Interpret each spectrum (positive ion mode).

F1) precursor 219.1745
(57.0707, 4) C4H9+
(107.0858, 5) C8H11+
(121.1015, 4) C9H13+
(147.9521, 4)
(203.1434, 24) C14H19O+
(219.1746, 100) C15H23O+ (precursor)
Result: The ion is C15H23O+. RT 14.8 min.
Possible structures for C15H22O [M+H]+ (probability): alpha-Santalal, CC(C=O)=CCCC1(C)C2CC3C(C2)C31C, p=0.08; C=C(C)C1(CCC=C=O)CCC(C)=CC1C, p=0.06; not listed, p=0.86

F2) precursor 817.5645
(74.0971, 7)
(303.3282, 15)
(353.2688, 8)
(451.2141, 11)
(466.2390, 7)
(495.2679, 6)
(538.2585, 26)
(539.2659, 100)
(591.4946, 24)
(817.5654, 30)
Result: No confident match or formula. RT 15.2 min.

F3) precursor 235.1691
(57.0706, 36) C4H9+
(74.0845, 5)
(179.1068, 28) C11H15O2+
(224.2113, 9)
(224.2554, 5)
(228.0197, 6)
(235.1691, 100) C15H23O2+ (precursor)
Result: Likely formula C15H22O2 ([M+H]+, ion C15H23O2+). RT 16.2 min.
Possible structures for C15H22O2 [M+H]+ (probability): 3,5-Ditert-butyl-4-hydroxybenzaldehyde, CC(C)(C)c1cc(C=O)cc(C(C)(C)C)c1O, p=0.47; 3,5-Di-tert-butylsalicylaldehyde, CC(C)(C)c1cc(C=O)c(O)c(C(C)(C)C)c1, p=0.05; not listed, p=0.48

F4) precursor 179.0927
(68.0500, 7) C4H6N+
(95.0608, 33) C5H7N2+
(110.0717, 3)
(120.0561, 6) C6H6N3+
(137.0822, 100) C6H9N4+
(179.0922, 11) C8H11N4O+ (precursor)
Result: The ion is C8H11N4O+. RT 16.2 min.

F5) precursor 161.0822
(68.0501, 46) C4H6N+
(79.0297, 21) C4H3N2+
(93.0451, 75) C5H5N2+
(96.0448, 27)
(119.0606, 21) C7H7N2+
(120.0558, 93) C6H6N3+
(121.0637, 26) C6H7N3+•
(133.0648, 75)
(134.0712, 22) C7H8N3+
(161.0822, 100) C8H9N4+ (precursor)
Result: The ion is C8H9N4+. RT 16.3 min.

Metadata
Organism: Tolypothrix tenuis SAG 94.79
Acquired on: Q Exactive HF
Study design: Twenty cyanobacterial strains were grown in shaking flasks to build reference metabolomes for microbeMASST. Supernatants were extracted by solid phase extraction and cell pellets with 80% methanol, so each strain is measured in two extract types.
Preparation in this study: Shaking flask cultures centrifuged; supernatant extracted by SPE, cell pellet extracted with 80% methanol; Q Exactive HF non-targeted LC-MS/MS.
Setting: shaking flask culture
Extract: solid phase extraction
Material: culture supernatant
Dataset: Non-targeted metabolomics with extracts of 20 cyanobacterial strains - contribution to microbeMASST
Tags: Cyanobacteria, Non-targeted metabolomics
